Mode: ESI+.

{"id": "F1", "precursor_mz": 124.0866, "z": "1+", "ms2": [[70.070, 42], [80.049, 54, "C5H6N+ (CH4N2 lost)"], [83.060, 66, "C4H7N2+ (C2H3N lost)"], [112.039, 54], [124.086, 1000, "C6H10N3+ precursor"]]}
-> Composition C6H10N3+; not identified further. (p = 0.99). Observed at 13.9 min. Collision energy 35.

{"id": "F2", "precursor_mz": 251.1846, "z": "1+", "ms2": [[56.061, 135], [57.033, 159, "C3H5O+ (C9H22O4 lost)"], [59.049, 1000, "C3H7O+ (C9H20O4 lost)"], [95.956, 163], [98.984, 849], [215.192, 152]]}
-> Likely formula C12H26O5 ([M+H]+, ion C12H27O5+). (p = 0.93). Observed at 12.6 min. Collision energy 35.
Chance of each structure for C12H26O5 [M+H]+: Tetrapropylene glycol, CC(O)COC(C)COC(C)COC(C)CO, p=0.46 | 3-[3-[3-(3-hydroxypropoxy)propoxy]propoxy]propan-1-ol, OCCCOCCCOCCCOCCCO, p=0.10 | CC(O)COCC(C)OC(C)COCC(C)O, p=0.06 | CC(O)COC(C)COCC(C)OCC(C)O, p=0.06 | 1-[2-[2-(2-hydroxypropoxy)propoxy]propoxy]propan-2-ol, CC(O)COCC(C)OCC(C)OCC(C)O, p=0.06 | something else, p=0.26

{"id": "F3", "precursor_mz": 186.2212, "z": "1+", "ms2": [[57.070, 1000, "C4H9+ (C8H19N lost)"], [71.952, 352], [157.075, 374], [186.221, 419, "C12H28N+ precursor"]]}
-> Composition C12H28N+; not identified further. Class: Organonitrogen compounds. (p = 1.00). Observed at 11.4 min. Collision energy 35.

{"id": "F4", "precursor_mz": 174.1344, "z": "1+", "ms2": [[60.055, 136], [65.888, 132], [70.065, 1000, "C4H8N+ (C2H8N4O lost)"], [98.060, 203], [115.086, 211, "C5H11N2O+ (CH5N3 lost)"], [144.887, 125], [174.135, 252, "C6H16N5O+ precursor"]]}
-> Likely formula C6H15N5O ([M+H]+, ion C6H16N5O+). (p = 0.96). Observed at 12.0 min. Collision energy 35.
Chance of each structure for C6H15N5O [M+H]+: 2-amino-5-carbamimidamidopentanimidic acid, N=C(N)NCCCC(N)C(N)=O, p=0.44 | something else, p=0.56

{"id": "F5", "precursor_mz": 297.2417, "z": "1+", "ms2": [[93.880, 564], [95.085, 1000, "C7H11+"], [111.043, 610, "C6H7O2+ (C12H26O lost)"], [183.137, 609, "C11H19O2+ (C7H14O lost)"]]}
-> Composition C18H33O3+; not identified further. (p = 0.92). Observed at 12.1 min. Collision energy 35.

{"id": "F6", "precursor_mz": 297.2416, "z": "1+", "ms2": [[67.054, 738, "C5H7+"], [95.085, 764, "C7H11+"], [183.137, 1000, "C11H19O2+ (C7H14O lost)"], [217.252, 671]]}
-> Composition C18H33O3+; not identified further. (p = 0.93). Observed at 11.5 min. Collision energy 35.

{"id": "F7", "precursor_mz": 297.2416, "z": "1+", "ms2": [[81.070, 759, "C6H9+"], [95.085, 1000, "C7H11+"], [233.942, 545], [279.230, 602, "C18H31O2+ (H2O lost)"]]}
-> Composition C18H33O3+; not identified further. (p = 1.00). Observed at 13.0 min. Collision energy 35.

{"id": "F8", "precursor_mz": 297.2415, "z": "1+", "ms2": [[79.054, 794, "C6H7+"], [81.069, 842, "C6H9+"], [90.968, 764], [102.882, 753], [183.137, 1000, "C11H19O2+ (C7H14O lost)"], [268.297, 672]]}
-> Composition C18H33O3+; not identified further. (p = 0.91). Observed at 11.8 min. Collision energy 35.

{"id": "F9", "precursor_mz": 186.2212, "z": "1+", "ms2": [[57.070, 1000, "C4H9+ (C8H19N lost)"], [80.043, 346], [172.993, 375], [186.221, 870, "C12H28N+ precursor"]]}
-> Composition C12H28N+; not identified further. (p = 0.99). Observed at 11.5 min. Collision energy 35.

{"id": "F10", "precursor_mz": 297.2414, "z": "1+", "ms2": [[78.889, 663], [81.069, 1000, "C6H9+"], [93.069, 569, "C7H9+"], [95.085, 987, "C7H11+"], [175.860, 782], [219.082, 570], [258.894, 761], [279.231, 694, "C18H31O2+ (H2O lost)"]]}
-> Composition C18H33O3+; not identified further. (p = 0.93). Observed at 12.6 min. Collision energy 35.

{"id": "F11", "precursor_mz": 297.2417, "z": "1+", "ms2": [[81.069, 1000, "C6H9+"], [88.882, 614], [93.069, 669, "C7H9+"], [95.085, 775, "C7H11+"], [135.116, 663, "C10H15+ (C8H18O3 lost)"], [167.870, 619], [232.927, 663]]}
-> Composition C18H33O3+; not identified further. (p = 0.98). Observed at 13.3 min. Collision energy 35.
Chance of each structure for C18H32O3 [M+H]+: Rhizobialide, CCCCCCC(=O)CCCCCCCC1CCC(=O)O1, p=0.15 | something else, p=0.85

{"id": "F12", "precursor_mz": 156.0762, "z": "1+", "ms2": [[78.875, 88], [83.060, 221, "C4H7N2+ (C2H3NO2 lost)"], [93.044, 159, "C5H5N2+ (CH5NO2 lost)"], [104.030, 99], [110.071, 1000, "C5H8N3+ (CH2O2 lost)"]]}
-> Composition C6H10N3O2+; not identified further. (p = 1.00). Observed at 12.1 min. Collision energy 35.
Chance of each structure for C6H9N3O2 [M+H]+: histidine, NC(Cc1c[nH]cn1)C(=O)O, p=0.16 | something else, p=0.84

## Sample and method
Organism or sample type: Homo sapiens
Instrument: Obitrap ID-X Tribrid
Decomposition stage: Fresh
Method: HILIC, positive ESI, metabolomics
Material: tibial bone
Time: 2-10 days (fresh, pre-placement)
Clinical group: deceased body donor
Study: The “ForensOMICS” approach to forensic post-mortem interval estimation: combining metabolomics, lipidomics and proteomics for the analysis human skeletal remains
